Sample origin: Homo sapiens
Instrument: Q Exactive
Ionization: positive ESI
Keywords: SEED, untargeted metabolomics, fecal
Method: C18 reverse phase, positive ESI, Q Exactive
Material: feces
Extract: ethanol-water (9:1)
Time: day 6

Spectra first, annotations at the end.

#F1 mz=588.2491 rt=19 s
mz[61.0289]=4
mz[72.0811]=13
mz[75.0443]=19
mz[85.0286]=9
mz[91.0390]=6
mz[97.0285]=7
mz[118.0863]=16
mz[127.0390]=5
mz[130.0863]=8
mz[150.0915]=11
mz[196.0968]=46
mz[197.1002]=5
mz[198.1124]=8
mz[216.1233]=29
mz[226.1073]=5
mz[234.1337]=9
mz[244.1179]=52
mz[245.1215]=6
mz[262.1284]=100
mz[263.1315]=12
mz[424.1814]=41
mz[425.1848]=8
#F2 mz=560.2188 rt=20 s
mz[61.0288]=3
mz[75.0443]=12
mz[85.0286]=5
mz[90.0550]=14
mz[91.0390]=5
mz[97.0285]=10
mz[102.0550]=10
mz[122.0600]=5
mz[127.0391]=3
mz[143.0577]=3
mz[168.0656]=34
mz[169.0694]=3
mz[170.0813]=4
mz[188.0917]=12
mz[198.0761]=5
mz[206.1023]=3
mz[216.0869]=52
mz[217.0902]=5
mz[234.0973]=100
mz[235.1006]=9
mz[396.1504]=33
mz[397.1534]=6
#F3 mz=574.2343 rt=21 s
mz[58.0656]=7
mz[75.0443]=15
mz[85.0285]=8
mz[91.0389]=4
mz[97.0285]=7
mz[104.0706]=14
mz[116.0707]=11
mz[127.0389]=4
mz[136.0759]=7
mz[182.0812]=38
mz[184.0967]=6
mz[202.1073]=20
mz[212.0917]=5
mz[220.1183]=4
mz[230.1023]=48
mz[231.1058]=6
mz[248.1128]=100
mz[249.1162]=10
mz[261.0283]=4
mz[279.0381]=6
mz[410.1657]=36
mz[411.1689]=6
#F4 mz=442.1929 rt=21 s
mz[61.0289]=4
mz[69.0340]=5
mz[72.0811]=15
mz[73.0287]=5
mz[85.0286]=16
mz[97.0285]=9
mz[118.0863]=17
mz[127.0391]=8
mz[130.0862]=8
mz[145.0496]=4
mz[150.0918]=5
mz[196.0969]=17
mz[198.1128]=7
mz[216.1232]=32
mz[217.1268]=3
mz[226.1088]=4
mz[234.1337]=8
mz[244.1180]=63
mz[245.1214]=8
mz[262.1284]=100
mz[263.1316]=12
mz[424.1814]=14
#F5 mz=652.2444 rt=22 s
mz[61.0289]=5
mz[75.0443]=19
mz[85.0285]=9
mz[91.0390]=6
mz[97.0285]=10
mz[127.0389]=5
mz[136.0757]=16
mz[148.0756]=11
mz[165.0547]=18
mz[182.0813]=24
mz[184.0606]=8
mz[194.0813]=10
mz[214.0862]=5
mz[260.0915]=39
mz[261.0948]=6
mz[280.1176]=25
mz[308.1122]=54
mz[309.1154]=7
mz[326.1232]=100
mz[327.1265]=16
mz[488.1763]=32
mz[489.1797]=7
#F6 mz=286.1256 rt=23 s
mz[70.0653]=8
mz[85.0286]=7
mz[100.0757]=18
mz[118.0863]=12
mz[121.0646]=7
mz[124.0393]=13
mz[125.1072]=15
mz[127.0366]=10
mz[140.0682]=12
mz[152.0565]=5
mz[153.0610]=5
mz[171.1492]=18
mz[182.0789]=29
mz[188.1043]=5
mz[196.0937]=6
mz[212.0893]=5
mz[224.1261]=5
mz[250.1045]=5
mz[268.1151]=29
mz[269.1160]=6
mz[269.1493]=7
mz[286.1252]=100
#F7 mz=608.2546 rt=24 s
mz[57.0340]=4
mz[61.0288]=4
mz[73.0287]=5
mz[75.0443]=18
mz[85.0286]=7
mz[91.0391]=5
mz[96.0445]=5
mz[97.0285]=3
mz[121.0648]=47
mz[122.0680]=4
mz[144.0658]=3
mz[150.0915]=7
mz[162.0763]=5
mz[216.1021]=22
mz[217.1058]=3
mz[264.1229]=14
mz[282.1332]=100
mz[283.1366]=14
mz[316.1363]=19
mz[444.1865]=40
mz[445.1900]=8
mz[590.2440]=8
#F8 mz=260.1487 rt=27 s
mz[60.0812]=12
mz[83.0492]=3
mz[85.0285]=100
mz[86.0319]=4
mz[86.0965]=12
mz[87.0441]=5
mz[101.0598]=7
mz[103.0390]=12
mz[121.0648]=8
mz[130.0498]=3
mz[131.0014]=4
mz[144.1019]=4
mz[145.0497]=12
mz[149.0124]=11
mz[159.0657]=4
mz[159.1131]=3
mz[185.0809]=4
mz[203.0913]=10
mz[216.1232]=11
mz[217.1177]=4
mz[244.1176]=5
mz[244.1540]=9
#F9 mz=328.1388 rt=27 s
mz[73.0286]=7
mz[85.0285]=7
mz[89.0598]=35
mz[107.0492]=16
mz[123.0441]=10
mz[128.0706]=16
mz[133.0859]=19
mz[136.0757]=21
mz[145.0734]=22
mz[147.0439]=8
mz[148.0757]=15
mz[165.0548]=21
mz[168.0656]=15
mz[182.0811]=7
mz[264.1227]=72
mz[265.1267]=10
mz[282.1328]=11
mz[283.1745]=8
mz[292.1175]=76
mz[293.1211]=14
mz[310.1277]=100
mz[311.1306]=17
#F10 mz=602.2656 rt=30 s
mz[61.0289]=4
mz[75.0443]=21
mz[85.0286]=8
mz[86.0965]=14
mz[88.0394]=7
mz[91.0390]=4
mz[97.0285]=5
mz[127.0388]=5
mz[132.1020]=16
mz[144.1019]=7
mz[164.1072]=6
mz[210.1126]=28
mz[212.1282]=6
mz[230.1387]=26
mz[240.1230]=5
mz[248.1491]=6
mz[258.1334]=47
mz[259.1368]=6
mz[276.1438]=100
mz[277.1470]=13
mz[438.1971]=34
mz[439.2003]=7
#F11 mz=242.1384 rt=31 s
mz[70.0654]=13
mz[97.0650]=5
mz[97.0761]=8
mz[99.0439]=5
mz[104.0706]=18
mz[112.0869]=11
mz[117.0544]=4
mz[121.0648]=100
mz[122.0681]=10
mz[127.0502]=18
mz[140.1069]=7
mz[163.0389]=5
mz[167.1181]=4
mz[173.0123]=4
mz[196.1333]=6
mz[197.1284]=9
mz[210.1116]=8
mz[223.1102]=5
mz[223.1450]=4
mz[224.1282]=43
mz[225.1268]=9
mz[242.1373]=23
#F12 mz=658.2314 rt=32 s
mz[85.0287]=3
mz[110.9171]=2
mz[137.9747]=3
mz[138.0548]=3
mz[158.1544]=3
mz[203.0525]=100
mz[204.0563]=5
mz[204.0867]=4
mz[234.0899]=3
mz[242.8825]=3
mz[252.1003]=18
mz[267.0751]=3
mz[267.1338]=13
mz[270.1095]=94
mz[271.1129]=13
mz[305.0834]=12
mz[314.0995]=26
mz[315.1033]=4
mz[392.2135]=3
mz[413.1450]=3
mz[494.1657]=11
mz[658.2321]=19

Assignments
F1 (588.2491): Fragments: 262.1284 C11H20NO6+, 244.1179 C11H18NO5+. Ion C23H42NO16+, likely [M+H]+ of C23H41NO16; structure open. Confidence 0.95.
F2 (560.2188): Ion C21H38NO16+, likely [M+H]+ of C21H37NO16; structure open. Likely class: Organooxygen compounds.
F3 (574.2343): Main product ions: 248.1128 C10H18NO6+, 230.1023 C10H16NO5+. Ion C22H40NO16+, likely [M+H]+ of C22H39NO16; structure open. Confidence 0.93.
F4 (442.1929): Ion C17H32NO12+, likely [M+H]+ of C17H31NO12; structure open.
F5 (652.2444): Composition C27H42NO17+; not identified further. Confidence 0.99.
F6 (286.1256): Composition C11H21NNaO6+; not identified further. Another ion of the same compound would help confirm this. Confidence 0.96.
F7 (608.2546): Composition C26H42NO15+; not identified further. Likely class: Organooxygen compounds.
F8 (260.1487): Level 3: CAR 5:1;O | C12H21NO5 | [M+H]+.
F9 (328.1388): Ion C15H22NO7+, likely [M+H]+ of C15H21NO7; structure open.
Candidates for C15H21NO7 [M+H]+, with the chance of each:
0.10 CC1OC(O)(CNC(Cc2ccc(O)cc2)C(=O)O)C(O)C1O (in silico)
0.04 CC1OC(NC(Cc2ccc(O)cc2)C(=O)O)C(O)C(O)C1O
0.86 not listed
F10 (602.2656): Composition C24H44NO16+; not identified further. Confidence 0.92.
F11 (242.1384): Ion C12H20NO4+, likely [M+H]+ of C12H19NO4; structure open.
F12 (658.2314): Ion C27H41NNaO16+, likely [M+Na]+ of C27H41NO16; structure open. Likely class: Organooxygen compounds. Another ion of the same compound would help confirm this.
